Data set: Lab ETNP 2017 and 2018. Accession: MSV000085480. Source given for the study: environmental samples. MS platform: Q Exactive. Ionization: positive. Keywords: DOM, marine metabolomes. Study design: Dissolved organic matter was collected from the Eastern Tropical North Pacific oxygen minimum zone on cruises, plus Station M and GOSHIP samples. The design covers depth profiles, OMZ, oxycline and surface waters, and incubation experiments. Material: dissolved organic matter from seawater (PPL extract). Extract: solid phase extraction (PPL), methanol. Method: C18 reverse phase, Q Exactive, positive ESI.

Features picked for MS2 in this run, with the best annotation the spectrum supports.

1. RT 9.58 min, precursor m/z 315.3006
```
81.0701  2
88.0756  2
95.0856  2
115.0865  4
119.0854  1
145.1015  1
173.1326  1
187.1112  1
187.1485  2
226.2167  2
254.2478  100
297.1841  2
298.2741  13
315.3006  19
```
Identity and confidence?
C18H39N2O2+; most likely C18H38N2O2 as [M+H]+. No structure assigned.
Structure candidates for C18H38N2O2 [M+H]+, most likely first: N-[2-(2-hydroxyethylamino)ethyl]tetradecanamide, CCCCCCCCCCCCCC(=O)NCCNCCO 0.18; not listed 0.82
Peak assignments: 254.2478 C16H32NO+; 298.2741 C18H36NO2+; 315.3006 C18H39N2O2+ (precursor)

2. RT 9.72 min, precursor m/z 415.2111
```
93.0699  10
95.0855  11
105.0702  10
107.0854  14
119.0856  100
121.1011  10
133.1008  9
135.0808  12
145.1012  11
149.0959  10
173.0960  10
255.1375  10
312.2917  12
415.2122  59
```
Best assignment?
Composition C24H31O6+; not identified further.
Peak assignments: 93.0699 C7H9+; 95.0855 C7H11+; 105.0702 C8H9+; 107.0854 C8H11+; 119.0856 C9H11+; 121.1011 C9H13+; 133.1008 C10H13+; 135.0808 C9H11O+; 145.1012 C11H13+; 149.0959 C10H13O+; 173.0960 C12H13O+; 255.1375 C17H19O2+; 415.2122 C24H31O6+ (precursor)

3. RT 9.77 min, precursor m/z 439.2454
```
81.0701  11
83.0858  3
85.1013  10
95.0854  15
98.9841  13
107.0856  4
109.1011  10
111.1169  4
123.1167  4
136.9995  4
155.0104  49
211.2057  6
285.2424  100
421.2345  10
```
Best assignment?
Composition C20H40O8P+; not identified further.
Peak assignments: 81.0701 C6H9+; 85.1013 C6H13+; 95.0854 C7H11+; 98.9841 H4O4P+; 109.1011 C8H13+; 111.1169 C8H15+; 123.1167 C9H15+; 136.9995 C3H6O4P+; 155.0104 C3H8O5P+; 211.2057 C14H27O+; 285.2424 C17H33O3+; 421.2345 C20H38O7P+

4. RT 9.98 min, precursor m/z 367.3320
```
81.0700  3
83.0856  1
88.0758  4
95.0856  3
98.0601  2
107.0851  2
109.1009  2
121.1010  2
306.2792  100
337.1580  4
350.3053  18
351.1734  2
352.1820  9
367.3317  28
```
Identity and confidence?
C22H43N2O2+; most likely C22H42N2O2 as [M+H]+. No structure assigned.
Structure candidates for C22H42N2O2 [M+H]+, most likely first: N-[2-(2-hydroxyethylamino)ethyl]octadeca-9,12-dienamide, CCCCCC=CCC=CCCCCCCCC(=O)NCCNCCO 0.50; not listed 0.50
Peak assignments: 306.2792 C20H36NO+; 350.3053 C22H40NO2+; 367.3317 C22H43N2O2+ (precursor)

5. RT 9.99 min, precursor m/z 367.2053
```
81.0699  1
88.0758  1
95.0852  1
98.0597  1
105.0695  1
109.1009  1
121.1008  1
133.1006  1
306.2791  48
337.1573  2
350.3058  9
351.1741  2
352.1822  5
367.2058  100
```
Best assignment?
No annotation.

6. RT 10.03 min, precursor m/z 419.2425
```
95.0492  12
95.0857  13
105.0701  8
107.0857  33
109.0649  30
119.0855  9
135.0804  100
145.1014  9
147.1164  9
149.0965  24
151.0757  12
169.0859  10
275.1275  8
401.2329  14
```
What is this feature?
Composition C24H35O6+; not identified further.
Peak assignments: 95.0492 C6H7O+; 95.0857 C7H11+; 105.0701 C8H9+; 107.0857 C8H11+; 109.0649 C7H9O+; 119.0855 C9H11+; 135.0804 C9H11O+; 145.1014 C11H13+; 147.1164 C11H15+; 149.0965 C10H13O+; 151.0757 C9H11O2+; 169.0859 C9H13O3+; 275.1275 C16H19O4+; 401.2329 C24H33O5+

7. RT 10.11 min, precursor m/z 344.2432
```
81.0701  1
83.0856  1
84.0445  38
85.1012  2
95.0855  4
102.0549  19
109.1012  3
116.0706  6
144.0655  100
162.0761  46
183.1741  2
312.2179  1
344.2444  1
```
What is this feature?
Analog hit: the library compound | CCCCCCCCCCCCC(=O)NC(CCCC(=O)O)C(=O)O | [M+H]+ | delta -14.0157 | -CH2. That gives C18H33NO5 ([M+H]+). Most simply one CH2 fewer (demethylated form or lower homolog), position undetermined.
Peak assignments: 81.0701 C6H9+; 84.0445 C4H6NO+; 85.1012 C6H13+; 95.0855 C7H11+; 102.0549 C4H8NO2+; 109.1012 C8H13+; 116.0706 C5H10NO2+; 144.0655 C6H10NO3+; 162.0761 C6H12NO4+; 183.1741 C12H23O+; 344.2444 C18H34NO5+ (precursor)

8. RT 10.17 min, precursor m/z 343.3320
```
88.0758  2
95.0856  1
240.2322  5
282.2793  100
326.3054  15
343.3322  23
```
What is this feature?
C20H43N2O2+; most likely C20H42N2O2 as [M+H]+. No structure assigned.
Structure candidates for C20H42N2O2 [M+H]+, most likely first: N-[2-(2-hydroxyethylamino)ethyl]hexadecanamide, CCCCCCCCCCCCCCCC(=O)NCCNCCO 0.16; CCCCCCCCCCCCCCCC(=O)N(CCN)CCO (in silico) 0.06; not listed 0.78
Peak assignments: 240.2322 C15H30NO+; 282.2793 C18H36NO+; 326.3054 C20H40NO2+; 343.3322 C20H43N2O2+ (precursor)

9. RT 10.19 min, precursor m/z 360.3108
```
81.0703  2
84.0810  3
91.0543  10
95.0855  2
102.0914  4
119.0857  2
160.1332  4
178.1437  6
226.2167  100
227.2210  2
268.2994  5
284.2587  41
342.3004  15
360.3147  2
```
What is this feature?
Composition C20H42NO4+; not identified further. Class: Fatty Acyls.
Peak assignments: 91.0543 C7H7+; 160.1332 C8H18NO2+; 178.1437 C8H20NO3+; 226.2167 C14H28NO+; 268.2994 C18H38N+; 284.2587 C17H34NO2+; 342.3004 C20H40NO3+; 360.3147 C20H42NO4+ (precursor)

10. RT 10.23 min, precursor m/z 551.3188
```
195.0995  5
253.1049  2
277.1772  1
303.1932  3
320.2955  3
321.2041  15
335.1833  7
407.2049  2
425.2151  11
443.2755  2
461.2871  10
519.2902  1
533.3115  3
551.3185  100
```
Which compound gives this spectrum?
C28H48NaO9+; most likely C28H48O9 as [M+Na]+. No structure assigned.
Peak assignments: 195.0995 C9H16NaO3+; 253.1049 C11H18NaO5+; 277.1772 C15H26NaO3+; 303.1932 C17H28NaO3+; 321.2041 C17H30NaO4+; 335.1833 C17H28NaO5+; 407.2049 C20H32NaO7+; 425.2151 C20H34NaO8+; 461.2871 C25H42NaO6+; 551.3185 C28H48NaO9+ (precursor)

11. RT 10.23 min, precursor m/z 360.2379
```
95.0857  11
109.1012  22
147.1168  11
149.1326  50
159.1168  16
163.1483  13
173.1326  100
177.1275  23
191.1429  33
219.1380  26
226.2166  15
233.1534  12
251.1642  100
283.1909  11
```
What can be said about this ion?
C18H34NO6+; most likely C18H30O6 as [M+NH4]+. No structure assigned.
Peak assignments: 95.0857 C7H11+; 109.1012 C8H13+; 147.1168 C11H15+; 149.1326 C11H17+; 159.1168 C12H15+; 163.1483 C12H19+; 173.1326 C13H17+; 177.1275 C12H17O+; 191.1429 C13H19O+; 226.2166 C14H28NO+; 233.1534 C15H21O2+; 251.1642 C15H23O3+; 283.1909 C16H27O4+

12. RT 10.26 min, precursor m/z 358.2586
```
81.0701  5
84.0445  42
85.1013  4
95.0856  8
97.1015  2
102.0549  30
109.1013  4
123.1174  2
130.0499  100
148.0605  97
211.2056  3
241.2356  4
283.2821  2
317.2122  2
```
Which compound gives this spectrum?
[M+H]+ of C19H35NO5; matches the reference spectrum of CCCCCCCCCCCCCC(=O)NC(CCC(=O)O)C(=O)O. The spectrum does not place double bonds or branches.
Peak assignments: 81.0701 C6H9+; 84.0445 C4H6NO+; 85.1013 C6H13+; 95.0856 C7H11+; 97.1015 C7H13+; 102.0549 C4H8NO2+; 109.1013 C8H13+; 123.1174 C9H15+; 130.0499 C5H8NO3+; 148.0605 C5H10NO4+; 211.2056 C14H27O+

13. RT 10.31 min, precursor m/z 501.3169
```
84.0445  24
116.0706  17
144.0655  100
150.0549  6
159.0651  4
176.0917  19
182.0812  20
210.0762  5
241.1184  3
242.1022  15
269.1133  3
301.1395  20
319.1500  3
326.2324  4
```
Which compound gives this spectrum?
C25H45N2O8+; most likely C25H44N2O8 as [M+H]+. No structure assigned. Class: Carboxylic acids and derivatives.
Structure candidates for C25H44N2O8 [M+H]+, most likely first: CCCCCCCCCCCC(=O)NC(CCC(=O)NC(CCC(=O)OC)C(=O)OC)C(=O)OC (in silico) 0.17; not listed 0.83
Peak assignments: 84.0445 C4H6NO+; 116.0706 C5H10NO2+; 144.0655 C6H10NO3+; 150.0549 C8H8NO2+; 176.0917 C7H14NO4+; 182.0812 C9H12NO3+; 210.0762 C10H12NO4+; 242.1022 C11H16NO5+; 301.1395 C13H21N2O6+

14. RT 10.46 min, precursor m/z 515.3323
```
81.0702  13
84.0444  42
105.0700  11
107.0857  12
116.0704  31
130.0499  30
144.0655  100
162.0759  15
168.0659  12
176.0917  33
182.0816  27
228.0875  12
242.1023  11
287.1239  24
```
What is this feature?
C26H47N2O8+; most likely C26H46N2O8 as [M+H]+. No structure assigned. Class: Carboxylic acids and derivatives.
Peak assignments: 81.0702 C6H9+; 84.0444 C4H6NO+; 105.0700 C8H9+; 107.0857 C8H11+; 116.0704 C5H10NO2+; 130.0499 C5H8NO3+; 144.0655 C6H10NO3+; 162.0759 C6H12NO4+; 168.0659 C8H10NO3+; 176.0917 C7H14NO4+; 182.0816 C9H12NO3+; 228.0875 C10H14NO5+; 242.1023 C11H16NO5+; 287.1239 C12H19N2O6+

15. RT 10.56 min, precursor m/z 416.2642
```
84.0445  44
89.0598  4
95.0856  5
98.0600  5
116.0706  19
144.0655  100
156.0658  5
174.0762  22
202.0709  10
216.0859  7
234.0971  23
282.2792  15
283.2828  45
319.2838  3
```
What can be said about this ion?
C21H38NO7+; most likely C21H37NO7 as [M+H]+. No structure assigned. Class: Carboxylic acids and derivatives.
Peak assignments: 84.0445 C4H6NO+; 89.0598 C4H9O2+; 95.0856 C7H11+; 98.0600 C5H8NO+; 116.0706 C5H10NO2+; 144.0655 C6H10NO3+; 156.0658 C7H10NO3+; 174.0762 C7H12NO4+; 202.0709 C8H12NO5+; 216.0859 C9H14NO5+; 234.0971 C9H16NO6+; 282.2792 C18H36NO+

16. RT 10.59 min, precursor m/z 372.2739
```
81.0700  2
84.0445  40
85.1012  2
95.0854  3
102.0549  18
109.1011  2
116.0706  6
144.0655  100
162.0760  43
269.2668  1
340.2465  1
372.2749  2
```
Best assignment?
C20H38NO5+; most likely C20H37NO5 as [M+H]+. No structure assigned. Class: Carboxylic acids and derivatives.
Structure candidates for C20H37NO5 [M+H]+, most likely first: 5-methoxy-5-oxo-4-(tetradecanoylamino)pentanoic acid, CCCCCCCCCCCCCC(=O)NC(CCC(=O)O)C(=O)OC 0.18; not listed 0.82
Peak assignments: 84.0445 C4H6NO+; 102.0549 C4H8NO2+; 116.0706 C5H10NO2+; 144.0655 C6H10NO3+; 162.0760 C6H12NO4+; 372.2749 C20H38NO5+ (precursor)

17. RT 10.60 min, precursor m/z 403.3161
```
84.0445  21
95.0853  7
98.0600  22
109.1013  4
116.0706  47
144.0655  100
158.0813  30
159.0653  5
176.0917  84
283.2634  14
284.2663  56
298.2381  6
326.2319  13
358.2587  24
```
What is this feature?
C21H43N2O5+; most likely C21H39NO5 as [M+NH4]+. No structure assigned.
Peak assignments: 84.0445 C4H6NO+; 95.0853 C7H11+; 98.0600 C5H8NO+; 109.1013 C8H13+; 116.0706 C5H10NO2+; 144.0655 C6H10NO3+; 158.0813 C7H12NO3+; 159.0653 C7H11O4+; 176.0917 C7H14NO4+; 283.2634 C18H35O2+; 298.2381 C17H32NO3+; 326.2319 C18H32NO4+; 358.2587 C19H36NO5+

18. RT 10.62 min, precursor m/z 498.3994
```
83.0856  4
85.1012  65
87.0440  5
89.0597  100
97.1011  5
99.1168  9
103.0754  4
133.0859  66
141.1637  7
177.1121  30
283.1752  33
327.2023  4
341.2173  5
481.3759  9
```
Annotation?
C25H56NO8+; most likely C25H52O8 as [M+NH4]+. No structure assigned. Class: Organooxygen compounds.
Structure candidates for C25H52O8 [M+NH4]+, most likely first: CCCCCCCCCCCOCCOCCOCCOCCOCCOCCOCCO 0.37; not listed 0.63
Peak assignments: 85.1012 C6H13+; 87.0440 C4H7O2+; 89.0597 C4H9O2+; 97.1011 C7H13+; 99.1168 C7H15+; 133.0859 C6H13O3+; 141.1637 C10H21+; 177.1121 C8H17O4+; 283.1752 C12H27O7+; 327.2023 C14H31O8+; 341.2173 C15H33O8+

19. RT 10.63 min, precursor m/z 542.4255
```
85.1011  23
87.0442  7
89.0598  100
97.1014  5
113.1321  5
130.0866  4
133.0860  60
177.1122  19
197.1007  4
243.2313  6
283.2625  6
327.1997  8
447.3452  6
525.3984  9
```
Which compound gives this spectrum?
C27H60NO9+; most likely C27H56O9 as [M+NH4]+. No structure assigned. Class: Organooxygen compounds.
Peak assignments: 85.1011 C6H13+; 87.0442 C4H7O2+; 89.0598 C4H9O2+; 97.1014 C7H13+; 113.1321 C8H17+; 133.0860 C6H13O3+; 177.1122 C8H17O4+; 243.2313 C15H31O2+; 283.2625 C18H35O2+; 525.3984 C27H57O9+

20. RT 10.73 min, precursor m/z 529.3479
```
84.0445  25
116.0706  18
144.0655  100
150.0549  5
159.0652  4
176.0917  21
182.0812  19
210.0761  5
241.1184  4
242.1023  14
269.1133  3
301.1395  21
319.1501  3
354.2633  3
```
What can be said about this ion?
C27H49N2O8+; most likely C27H48N2O8 as [M+H]+. No structure assigned.
Structure candidates for C27H48N2O8 [M+H]+, most likely first: CCCCCCCCCCCCCC(=O)NC(CCC(=O)NC(CCC(=O)OC)C(=O)OC)C(=O)OC (in silico) 0.15; not listed 0.85
Peak assignments: 84.0445 C4H6NO+; 116.0706 C5H10NO2+; 144.0655 C6H10NO3+; 150.0549 C8H8NO2+; 176.0917 C7H14NO4+; 182.0812 C9H12NO3+; 210.0761 C10H12NO4+; 242.1023 C11H16NO5+; 301.1395 C13H21N2O6+

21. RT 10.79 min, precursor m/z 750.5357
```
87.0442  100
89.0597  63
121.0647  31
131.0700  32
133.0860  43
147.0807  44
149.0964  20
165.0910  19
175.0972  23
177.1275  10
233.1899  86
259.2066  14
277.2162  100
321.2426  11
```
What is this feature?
C39H76NO12+; most likely C39H72O12 as [M+NH4]+. No structure assigned.
Peak assignments: 87.0442 C4H7O2+; 89.0597 C4H9O2+; 121.0647 C8H9O+; 131.0700 C6H11O3+; 133.0860 C6H13O3+; 147.0807 C10H11O+; 149.0964 C10H13O+; 165.0910 C10H13O2+; 175.0972 C8H15O4+; 177.1275 C12H17O+; 233.1899 C16H25O+; 259.2066 C18H27O+; 277.2162 C18H29O2+; 321.2426 C20H33O3+

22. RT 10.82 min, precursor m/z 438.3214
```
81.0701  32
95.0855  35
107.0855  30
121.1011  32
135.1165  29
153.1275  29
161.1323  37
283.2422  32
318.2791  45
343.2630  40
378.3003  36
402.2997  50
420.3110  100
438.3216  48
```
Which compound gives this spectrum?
Composition C25H44NO5+; not identified further.
Peak assignments: 81.0701 C6H9+; 95.0855 C7H11+; 107.0855 C8H11+; 121.1011 C9H13+; 135.1165 C10H15+; 153.1275 C10H17O+; 161.1323 C12H17+; 318.2791 C21H36NO+; 343.2630 C23H35O2+; 378.3003 C23H40NO3+; 402.2997 C25H40NO3+; 420.3110 C25H42NO4+; 438.3216 C25H44NO5+ (precursor)

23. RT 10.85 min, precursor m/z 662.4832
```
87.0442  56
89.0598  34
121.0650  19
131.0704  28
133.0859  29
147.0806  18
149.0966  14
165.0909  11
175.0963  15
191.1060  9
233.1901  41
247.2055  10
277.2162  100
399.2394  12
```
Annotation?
C35H68NO10+; most likely C35H64O10 as [M+NH4]+. No structure assigned.
Peak assignments: 87.0442 C4H7O2+; 121.0650 C8H9O+; 131.0704 C6H11O3+; 147.0806 C10H11O+; 149.0966 C10H13O+; 165.0909 C10H13O2+; 175.0963 C8H15O4+; 191.1060 C12H15O2+; 233.1901 C16H25O+; 247.2055 C17H27O+; 277.2162 C18H29O2+

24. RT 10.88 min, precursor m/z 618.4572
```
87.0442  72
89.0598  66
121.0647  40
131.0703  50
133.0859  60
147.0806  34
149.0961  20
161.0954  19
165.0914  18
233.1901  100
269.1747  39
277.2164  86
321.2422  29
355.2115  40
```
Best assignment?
C33H64NO9+; most likely C33H60O9 as [M+NH4]+. No structure assigned.
Peak assignments: 87.0442 C4H7O2+; 121.0647 C8H9O+; 131.0703 C6H11O3+; 147.0806 C10H11O+; 149.0961 C10H13O+; 161.0954 C11H13O+; 165.0914 C10H13O2+; 233.1901 C16H25O+; 269.1747 C15H25O4+; 277.2164 C18H29O2+; 321.2422 C20H33O3+

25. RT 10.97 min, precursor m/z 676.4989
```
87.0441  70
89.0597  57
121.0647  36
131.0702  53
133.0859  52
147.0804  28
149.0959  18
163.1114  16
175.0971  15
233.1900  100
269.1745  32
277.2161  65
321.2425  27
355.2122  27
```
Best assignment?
C36H70NO10+; most likely C36H66O10 as [M+NH4]+. No structure assigned.
Structure candidates for C36H66O10 [M+NH4]+, most likely first: CCCCCCCCCCCCc1ccc(OCCOCCOCCOCCOCCOCCOCCOCCOCCO)cc1 0.07; CCCCOCCOCCOCCOCCOCCOCCOCCOCCOCCOc1ccc(C(C)(C)CC(C)(C)C)cc1 (in silico) 0.05; CCCCCCCCc1ccc(OCCOCCOCCOCCOCCOCCOCCOCCOCCOCCCC)cc1 0.04; not listed 0.84
Peak assignments: 87.0441 C4H7O2+; 121.0647 C8H9O+; 131.0702 C6H11O3+; 147.0804 C10H11O+; 149.0959 C10H13O+; 163.1114 C11H15O+; 175.0971 C8H15O4+; 233.1900 C16H25O+; 269.1745 C15H25O4+; 277.2161 C18H29O2+; 321.2425 C20H33O3+; 355.2122 C19H31O6+

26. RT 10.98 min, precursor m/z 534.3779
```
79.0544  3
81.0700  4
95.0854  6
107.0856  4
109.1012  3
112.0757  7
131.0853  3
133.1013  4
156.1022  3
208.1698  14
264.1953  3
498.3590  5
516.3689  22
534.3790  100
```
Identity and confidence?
Composition C31H52NO6+; not identified further.
Peak assignments: 79.0544 C6H7+; 81.0700 C6H9+; 95.0854 C7H11+; 107.0856 C8H11+; 109.1012 C8H13+; 112.0757 C6H10NO+; 131.0853 C10H11+; 133.1013 C10H13+; 156.1022 C8H14NO2+; 208.1698 C13H22NO+; 264.1953 C16H26NO2+; 498.3590 C31H48NO4+; 516.3689 C31H50NO5+; 534.3790 C31H52NO6+ (precursor)

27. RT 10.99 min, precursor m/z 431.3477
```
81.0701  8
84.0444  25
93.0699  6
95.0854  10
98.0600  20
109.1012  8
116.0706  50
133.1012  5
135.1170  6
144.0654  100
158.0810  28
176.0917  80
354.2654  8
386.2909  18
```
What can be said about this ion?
C23H47N2O5+; most likely C23H43NO5 as [M+NH4]+. No structure assigned. Class: Carboxylic acids and derivatives.
Peak assignments: 81.0701 C6H9+; 84.0444 C4H6NO+; 93.0699 C7H9+; 95.0854 C7H11+; 98.0600 C5H8NO+; 109.1012 C8H13+; 116.0706 C5H10NO2+; 133.1012 C10H13+; 135.1170 C10H15+; 144.0654 C6H10NO3+; 158.0810 C7H12NO3+; 176.0917 C7H14NO4+; 386.2909 C21H40NO5+

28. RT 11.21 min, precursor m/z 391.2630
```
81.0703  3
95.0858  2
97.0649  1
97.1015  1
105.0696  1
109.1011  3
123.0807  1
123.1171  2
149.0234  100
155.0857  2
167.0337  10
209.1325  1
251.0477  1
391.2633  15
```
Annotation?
Unknown.

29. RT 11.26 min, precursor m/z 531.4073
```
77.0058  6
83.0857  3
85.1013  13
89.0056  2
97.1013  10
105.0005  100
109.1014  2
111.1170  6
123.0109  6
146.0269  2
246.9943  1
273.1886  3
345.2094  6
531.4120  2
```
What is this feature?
C30H59O5S+; most likely C30H58O5S as [M+H]+. No structure assigned.
Structure candidates for C30H58O5S [M+H]+, most likely first: Didodecyl 3,3'-sulphinylbispropionate, CCCCCCCCCCCCOC(=O)CC[S+]([O-])CCC(=O)OCCCCCCCCCCCC 0.44; CCCCCCCCCCCCOC(=O)CCSCCC(=O)OCCCCCCC(O)CCCCC 0.04; CCCCCCCCCCCCOC(=O)CCSCC(O)C(=O)OCCCCCCCCCCCC 0.03; CCCCCCCCCCCCOC(=O)CCSCCC(=O)OCCCCCCCCCCCCO (in silico) 0.03; not listed 0.46
Peak assignments: 77.0058 C2H5OS+; 85.1013 C6H13+; 97.1013 C7H13+; 105.0005 C3H5O2S+; 111.1170 C8H15+; 123.0109 C3H7O3S+; 345.2094 C18H33O4S+; 531.4120 C30H59O5S+ (precursor)

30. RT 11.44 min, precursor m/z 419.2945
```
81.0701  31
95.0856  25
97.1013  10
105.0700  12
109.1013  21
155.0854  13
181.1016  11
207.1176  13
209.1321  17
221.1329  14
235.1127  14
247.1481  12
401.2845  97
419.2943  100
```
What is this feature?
Composition C29H39O2+; not identified further.
Peak assignments: 81.0701 C6H9+; 95.0856 C7H11+; 97.1013 C7H13+; 105.0700 C8H9+; 109.1013 C8H13+; 155.0854 C12H11+; 181.1016 C14H13+; 207.1176 C16H15+; 209.1321 C16H17+; 221.1329 C17H17+; 235.1127 C17H15O+; 247.1481 C19H19+; 401.2845 C29H37O+; 419.2943 C29H39O2+ (precursor)

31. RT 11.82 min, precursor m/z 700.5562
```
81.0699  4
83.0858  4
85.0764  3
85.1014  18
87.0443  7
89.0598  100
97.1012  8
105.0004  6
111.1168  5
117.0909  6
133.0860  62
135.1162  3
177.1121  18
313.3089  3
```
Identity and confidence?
C36H78NO11+; most likely C36H74O11 as [M+NH4]+. No structure assigned.
Structure candidates for C36H74O11 [M+NH4]+, most likely first: CCCCCCCCCCCCCCCCOCCOCCOCCOCCOCCOCCOCCOCCOCCOCCO 0.50; not listed 0.50
Peak assignments: 83.0858 C6H11+; 85.1014 C6H13+; 87.0443 C4H7O2+; 89.0598 C4H9O2+; 97.1012 C7H13+; 111.1168 C8H15+; 117.0909 C6H13O2+; 133.0860 C6H13O3+; 177.1121 C8H17O4+
